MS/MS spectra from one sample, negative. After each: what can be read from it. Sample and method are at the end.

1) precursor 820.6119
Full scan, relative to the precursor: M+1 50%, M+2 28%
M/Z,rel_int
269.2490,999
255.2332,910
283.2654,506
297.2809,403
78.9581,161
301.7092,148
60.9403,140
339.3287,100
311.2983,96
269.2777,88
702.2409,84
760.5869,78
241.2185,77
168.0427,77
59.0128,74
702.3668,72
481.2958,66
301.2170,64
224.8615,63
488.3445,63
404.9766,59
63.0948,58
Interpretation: Fragments are those of a phosphatidylcholine. Mass fits PC 35:0, C43H86NO8P, as [M+HCOO]-. tR 705 s.
Peaks: m/z 760.5869 C42H83NO8P- | m/z 481.2958 C23H46O8P- | m/z 339.3287 C22H43O2- | m/z 297.2809 C19H37O2- | m/z 283.2654 C18H35O2- | m/z 269.2490 C17H33O2- | m/z 255.2332 C16H31O2- | m/z 241.2185 C15H29O2-

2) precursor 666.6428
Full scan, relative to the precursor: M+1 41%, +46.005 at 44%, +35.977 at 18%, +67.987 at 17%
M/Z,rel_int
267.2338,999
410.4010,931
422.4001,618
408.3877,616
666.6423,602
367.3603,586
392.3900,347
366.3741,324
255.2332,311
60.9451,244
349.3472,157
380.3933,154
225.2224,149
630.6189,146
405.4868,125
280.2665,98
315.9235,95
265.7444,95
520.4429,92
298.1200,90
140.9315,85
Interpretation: C42H84NO4-; most likely C42H85NO4 as [M-H]-. No structure assigned. Confidence 0.95. tR 781 s.
Peaks: m/z 666.6423 precursor | m/z 410.4010 C26H52NO2- | m/z 408.3877 C26H50NO2- | m/z 367.3603 C24H47O2- | m/z 280.2665 C18H34NO- | m/z 267.2338 C17H31O2- | m/z 255.2332 C16H31O2- | m/z 225.2224 C15H29O-

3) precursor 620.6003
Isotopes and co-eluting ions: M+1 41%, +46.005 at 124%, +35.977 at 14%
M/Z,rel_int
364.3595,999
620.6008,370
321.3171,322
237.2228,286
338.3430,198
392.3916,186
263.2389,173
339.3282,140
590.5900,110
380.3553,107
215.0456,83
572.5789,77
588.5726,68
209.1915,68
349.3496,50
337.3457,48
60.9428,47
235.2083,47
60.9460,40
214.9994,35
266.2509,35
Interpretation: [M-H]- of C40H79NO3. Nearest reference: Cer 40:1;O2; the fit is partial. Sum composition; the individual chains are not resolved. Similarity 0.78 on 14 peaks. tR 764 s.
Peaks: m/z 620.6008 precursor | m/z 590.5900 C39H76NO2- | m/z 572.5789 C39H74NO- | m/z 392.3916 C26H50NO- | m/z 380.3553 C24H46NO2- | m/z 364.3595 C24H46NO- | m/z 349.3496 C24H45O- | m/z 339.3282 C22H43O2- | m/z 321.3171 C22H41O- | m/z 263.2389 C18H31O- | m/z 237.2228 C16H29O- | m/z 235.2083 C16H27O- | m/z 209.1915 C14H25O-

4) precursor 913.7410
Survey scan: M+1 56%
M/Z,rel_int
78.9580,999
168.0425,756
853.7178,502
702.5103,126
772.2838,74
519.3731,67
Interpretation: Fragments are those of a sphingomyelin. Mass fits SM 46:2;O2, C51H101N2O6P, as [M+HCOO]-. tR 789 s.
Peaks: m/z 853.7178 C50H98N2O6P- | m/z 702.5103 C38H73NO8P-

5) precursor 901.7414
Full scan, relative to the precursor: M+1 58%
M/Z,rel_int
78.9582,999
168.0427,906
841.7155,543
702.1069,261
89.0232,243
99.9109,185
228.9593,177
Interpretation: Level 3: SM 45:1;O2 | C50H101N2O6P | [M+HCOO]-. Sum composition; the individual chains are not resolved. tR 808 s.
Peaks: m/z 168.0427 C8H8O4-•

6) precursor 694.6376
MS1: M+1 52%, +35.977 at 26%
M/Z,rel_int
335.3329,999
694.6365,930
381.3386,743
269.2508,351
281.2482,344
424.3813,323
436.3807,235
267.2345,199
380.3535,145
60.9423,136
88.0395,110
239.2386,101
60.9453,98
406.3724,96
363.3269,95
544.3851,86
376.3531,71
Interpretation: Composition C43H84NO5-; not identified further. Confidence 0.92. tR 741 s.
Peaks: m/z 694.6365 precursor | m/z 436.3807 C27H50NO3- | m/z 424.3813 C26H50NO3- | m/z 381.3386 C24H45O3- | m/z 335.3329 C23H43O- | m/z 269.2508 C17H33O2- | m/z 267.2345 C17H31O2- | m/z 239.2386 C16H31O-

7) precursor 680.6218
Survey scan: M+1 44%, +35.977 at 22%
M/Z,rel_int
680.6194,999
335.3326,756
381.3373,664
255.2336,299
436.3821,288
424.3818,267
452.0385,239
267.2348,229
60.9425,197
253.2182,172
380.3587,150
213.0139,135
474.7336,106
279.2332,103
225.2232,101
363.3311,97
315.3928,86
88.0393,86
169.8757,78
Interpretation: Composition C42H82NO5-; not identified further. Confidence 0.94. tR 732 s.
Peaks: m/z 680.6194 precursor | m/z 436.3821 C27H50NO3- | m/z 424.3818 C26H50NO3- | m/z 335.3326 C23H43O- | m/z 279.2332 C18H31O2- | m/z 267.2348 C17H31O2- | m/z 255.2336 C16H31O2- | m/z 253.2182 C16H29O2- | m/z 225.2232 C15H29O-

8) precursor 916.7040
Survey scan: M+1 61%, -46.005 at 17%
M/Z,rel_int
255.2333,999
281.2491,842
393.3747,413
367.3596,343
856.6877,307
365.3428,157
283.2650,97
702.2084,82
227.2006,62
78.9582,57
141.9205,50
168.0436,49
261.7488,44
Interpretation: Lipid: PC 42:1 (C50H98NO8P, [M+HCOO]-). Only the total of carbons and double bonds is known. tR 784 s.
Peaks: m/z 393.3747 C26H49O2- | m/z 367.3596 C24H47O2- | m/z 283.2650 C18H35O2- | m/z 281.2491 C18H33O2- | m/z 255.2333 C16H31O2- | m/z 168.0436 C4H11NO4P-

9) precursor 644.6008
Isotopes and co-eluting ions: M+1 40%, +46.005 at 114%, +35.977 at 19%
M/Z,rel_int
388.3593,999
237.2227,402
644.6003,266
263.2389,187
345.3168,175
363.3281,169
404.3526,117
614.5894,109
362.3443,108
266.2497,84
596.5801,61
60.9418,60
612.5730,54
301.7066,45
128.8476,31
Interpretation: Composition C42H78NO3-; not identified further. Likely class: Sphingolipids. Confidence 0.97. tR 730 s.
Peaks: m/z 644.6003 precursor | m/z 614.5894 C41H76NO2- | m/z 596.5801 C41H74NO- | m/z 388.3593 C26H46NO- | m/z 363.3281 C24H43O2- | m/z 362.3443 C24H44NO- | m/z 345.3168 C24H41O- | m/z 266.2497 C17H32NO- | m/z 263.2389 C18H31O- | m/z 237.2227 C16H29O-

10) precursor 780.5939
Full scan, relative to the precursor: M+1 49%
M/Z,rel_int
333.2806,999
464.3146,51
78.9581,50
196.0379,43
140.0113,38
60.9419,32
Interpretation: C45H83NO7P-; most likely C45H84NO7P as [M-H]-. No structure assigned. Confidence 0.99. tR 727 s.
Peaks: m/z 333.2806 C22H37O2-

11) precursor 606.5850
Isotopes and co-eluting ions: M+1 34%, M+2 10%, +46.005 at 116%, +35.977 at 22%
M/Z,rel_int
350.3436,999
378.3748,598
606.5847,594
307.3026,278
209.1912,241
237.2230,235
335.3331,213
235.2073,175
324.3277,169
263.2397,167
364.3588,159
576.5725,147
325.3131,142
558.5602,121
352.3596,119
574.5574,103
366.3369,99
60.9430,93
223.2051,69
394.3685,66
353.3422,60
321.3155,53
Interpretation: Composition C39H76NO3-; not identified further. Confidence 0.96. tR 749 s.
Peaks: m/z 606.5847 precursor | m/z 574.5574 C38H72NO2- | m/z 378.3748 C25H48NO- | m/z 364.3588 C24H46NO- | m/z 352.3596 C23H46NO- | m/z 350.3436 C23H44NO- | m/z 335.3331 C23H43O- | m/z 325.3131 C21H41O2- | m/z 324.3277 C21H42NO- | m/z 307.3026 C21H39O- | m/z 263.2397 C18H31O- | m/z 237.2230 C16H29O- | m/z 235.2073 C16H27O- | m/z 209.1912 C14H25O-

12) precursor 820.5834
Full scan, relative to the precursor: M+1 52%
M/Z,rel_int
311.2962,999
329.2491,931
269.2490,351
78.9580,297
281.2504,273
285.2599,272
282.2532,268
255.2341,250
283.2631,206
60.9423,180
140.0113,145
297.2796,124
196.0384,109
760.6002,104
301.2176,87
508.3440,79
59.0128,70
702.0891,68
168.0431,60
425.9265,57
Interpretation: Lipid: PE 20:0_22:5 (C47H84NO8P, [M-H]-). Chain lengths come from the fragments; sn-positions and double-bond positions are open. tR 708 s.
Peaks: m/z 508.3440 C25H51NO7P- | m/z 329.2491 C22H33O2- | m/z 311.2962 C20H39O2- | m/z 301.2176 C20H29O2- | m/z 285.2599 C21H33- | m/z 281.2504 C18H33O2- | m/z 269.2490 C17H33O2- | m/z 255.2341 C16H31O2- | m/z 196.0384 C5H11NO5P- | m/z 168.0431 C4H11NO4P- | m/z 140.0113 C6H4O4-•

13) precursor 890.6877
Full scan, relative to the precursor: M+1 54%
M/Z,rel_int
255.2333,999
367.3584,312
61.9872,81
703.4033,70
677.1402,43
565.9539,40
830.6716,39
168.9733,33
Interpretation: Head-group and chain ions give phosphatidylcholine: PC 16:0_24:0, C48H96NO8P, [M+HCOO]-. tR 785 s.
Peaks: m/z 255.2333 C16H31O2-

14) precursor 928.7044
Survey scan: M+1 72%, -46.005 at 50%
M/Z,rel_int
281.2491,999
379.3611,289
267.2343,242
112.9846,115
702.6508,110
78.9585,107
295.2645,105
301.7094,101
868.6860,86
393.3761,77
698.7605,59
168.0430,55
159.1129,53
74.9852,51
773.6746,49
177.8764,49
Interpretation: phosphatidylcholine; PC 18:1_25:1; C51H98NO8P; [M+HCOO]-. Chain lengths come from the fragments; sn-positions and double-bond positions are open. tR 769 s.
Peaks: m/z 868.6860 C50H95NO8P- | m/z 698.7605 C49H96N- | m/z 393.3761 C26H49O2- | m/z 379.3611 C25H47O2- | m/z 281.2491 C18H33O2- | m/z 267.2343 C17H31O2- | m/z 168.0430 C4H11NO4P- | m/z 78.9585 O3P-

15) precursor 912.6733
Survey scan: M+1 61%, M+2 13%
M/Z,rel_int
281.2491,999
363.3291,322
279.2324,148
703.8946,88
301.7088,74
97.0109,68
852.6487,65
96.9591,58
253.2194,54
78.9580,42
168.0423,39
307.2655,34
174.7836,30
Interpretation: Fragments are those of a phosphatidylcholine. Mass fits PC 18:1_24:2, C50H94NO8P, as [M+HCOO]-. tR 721 s.
Peaks: m/z 363.3291 C24H43O2- | m/z 281.2491 C18H33O2- | m/z 253.2194 C16H29O2-

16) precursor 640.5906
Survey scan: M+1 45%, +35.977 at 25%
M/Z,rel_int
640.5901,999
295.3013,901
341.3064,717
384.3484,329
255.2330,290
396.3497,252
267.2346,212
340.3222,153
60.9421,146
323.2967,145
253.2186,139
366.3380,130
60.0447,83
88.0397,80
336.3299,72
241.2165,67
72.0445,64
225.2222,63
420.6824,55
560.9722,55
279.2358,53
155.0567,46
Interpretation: C39H78NO5-; most likely C39H79NO5 as [M-H]-. No structure assigned. Confidence 0.95. tR 716 s.
Peaks: m/z 640.5901 precursor | m/z 396.3497 C24H46NO3- | m/z 341.3064 C21H41O3- | m/z 336.3299 C22H42NO- | m/z 323.2967 C21H39O2- | m/z 295.3013 C20H39O- | m/z 267.2346 C17H31O2- | m/z 253.2186 C16H29O2-

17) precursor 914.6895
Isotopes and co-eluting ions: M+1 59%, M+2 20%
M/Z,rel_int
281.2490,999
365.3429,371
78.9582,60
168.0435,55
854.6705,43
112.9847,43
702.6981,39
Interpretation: Level 3: PC 18:1_24:1 | C50H96NO8P | [M+HCOO]-. tR 750 s.
Peaks: m/z 854.6705 C49H93NO8P- | m/z 365.3429 C24H45O2- | m/z 281.2490 C18H33O2- | m/z 168.0435 C4H11NO4P-

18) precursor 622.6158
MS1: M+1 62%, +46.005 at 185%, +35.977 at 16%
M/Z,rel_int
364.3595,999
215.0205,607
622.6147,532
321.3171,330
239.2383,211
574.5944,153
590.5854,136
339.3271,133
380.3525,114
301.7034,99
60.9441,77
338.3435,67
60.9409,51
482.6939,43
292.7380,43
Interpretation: C40H80NO3-; most likely C40H81NO3 as [M-H]-. No structure assigned. Confidence 0.95. tR 778 s.
Peaks: m/z 622.6147 precursor | m/z 574.5944 C39H76NO- | m/z 364.3595 C24H46NO- | m/z 339.3271 C22H43O2- | m/z 338.3435 C22H44NO- | m/z 321.3171 C22H41O- | m/z 239.2383 C16H31O-

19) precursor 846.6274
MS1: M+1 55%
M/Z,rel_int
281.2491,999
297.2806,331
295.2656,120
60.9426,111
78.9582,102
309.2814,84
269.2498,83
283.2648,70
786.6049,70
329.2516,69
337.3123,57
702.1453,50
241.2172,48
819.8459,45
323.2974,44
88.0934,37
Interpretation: Head-group and chain ions give phosphatidylcholine: PC 18:1_19:0, C45H88NO8P, [M+HCOO]-. tR 707 s.
Peaks: m/z 786.6049 C44H85NO8P- | m/z 337.3123 C22H41O2- | m/z 323.2974 C21H39O2- | m/z 309.2814 C20H37O2- | m/z 297.2806 C19H37O2- | m/z 295.2656 C19H35O2- | m/z 283.2648 C18H35O2- | m/z 281.2491 C18H33O2- | m/z 269.2498 C17H33O2-

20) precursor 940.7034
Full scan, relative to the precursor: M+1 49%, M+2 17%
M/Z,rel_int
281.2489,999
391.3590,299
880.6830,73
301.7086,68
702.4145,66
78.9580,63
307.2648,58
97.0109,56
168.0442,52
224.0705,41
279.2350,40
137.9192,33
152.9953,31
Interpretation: [M+HCOO]- of PC 18:1_26:2, C52H98NO8P (rule-based lipid annotation). Double-bond positions are not determined. tR 754 s.
Peaks: m/z 880.6830 C51H95NO8P- | m/z 391.3590 C26H47O2- | m/z 307.2648 C20H35O2- | m/z 281.2489 C18H33O2- | m/z 224.0705 C7H15NO5P- | m/z 168.0442 C4H11NO4P-

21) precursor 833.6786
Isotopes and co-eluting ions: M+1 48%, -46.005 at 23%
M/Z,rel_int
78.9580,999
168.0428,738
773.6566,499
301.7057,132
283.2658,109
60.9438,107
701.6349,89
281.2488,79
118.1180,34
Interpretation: [M+HCOO]- of SM 40:0;O2, C45H93N2O6P (rule-based lipid annotation). tR 744 s.
Peaks: m/z 773.6566 C44H90N2O6P- | m/z 701.6349 C41H86N2O4P- | m/z 283.2658 C18H35O2- | m/z 281.2488 C18H33O2- | m/z 168.0428 C8H8O4-•

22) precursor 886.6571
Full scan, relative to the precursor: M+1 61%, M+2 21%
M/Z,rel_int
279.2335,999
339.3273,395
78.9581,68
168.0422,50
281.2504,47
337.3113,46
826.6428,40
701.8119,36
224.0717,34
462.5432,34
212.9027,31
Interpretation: C49H93NO10P-; most likely C48H92NO8P as [M+HCOO]-. No structure assigned. Confidence 0.93. tR 729 s.
Peaks: m/z 339.3273 C22H43O2- | m/z 281.2504 C18H33O2- | m/z 279.2335 C18H31O2-

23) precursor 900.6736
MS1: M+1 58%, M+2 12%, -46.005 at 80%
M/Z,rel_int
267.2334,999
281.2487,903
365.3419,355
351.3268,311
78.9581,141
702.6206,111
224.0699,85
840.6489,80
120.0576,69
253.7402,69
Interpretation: Fragments are those of a phosphatidylcholine. Mass fits PC 41:2, C49H94NO8P, as [M+HCOO]-. tR 737 s.
Peaks: m/z 267.2334 C17H31O2- | m/z 224.0699 C7H15NO5P-

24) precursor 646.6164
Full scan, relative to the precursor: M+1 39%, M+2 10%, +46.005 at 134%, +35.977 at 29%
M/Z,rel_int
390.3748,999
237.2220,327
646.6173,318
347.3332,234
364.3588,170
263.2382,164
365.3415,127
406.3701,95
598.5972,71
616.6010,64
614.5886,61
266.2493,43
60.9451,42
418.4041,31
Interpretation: Composition C42H80NO3-; not identified further. Confidence 1.00. tR 760 s.
Peaks: m/z 646.6173 precursor | m/z 598.5972 C41H76NO- | m/z 406.3701 C26H48NO2- | m/z 390.3748 C26H48NO- | m/z 347.3332 C24H43O- | m/z 266.2493 C17H32NO-

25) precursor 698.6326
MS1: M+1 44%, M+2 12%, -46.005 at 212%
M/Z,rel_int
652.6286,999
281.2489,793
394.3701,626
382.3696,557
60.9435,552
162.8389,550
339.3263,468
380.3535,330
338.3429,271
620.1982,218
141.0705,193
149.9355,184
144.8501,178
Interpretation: Composition C42H84NO6-; not identified further. Likely class: Sphingolipids. Confidence 0.96. tR 757 s.
Peaks: m/z 652.6286 C41H82NO4- | m/z 394.3701 C25H48NO2- | m/z 382.3696 C24H48NO2- | m/z 281.2489 C18H33O2-

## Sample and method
Species: Danio rerio
MS platform: Thermo Q Exactive HF-X Orbitrap
Method: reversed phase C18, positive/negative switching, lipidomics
Genotype: wild type
Material: muscle
Time: 4 weeks
Sample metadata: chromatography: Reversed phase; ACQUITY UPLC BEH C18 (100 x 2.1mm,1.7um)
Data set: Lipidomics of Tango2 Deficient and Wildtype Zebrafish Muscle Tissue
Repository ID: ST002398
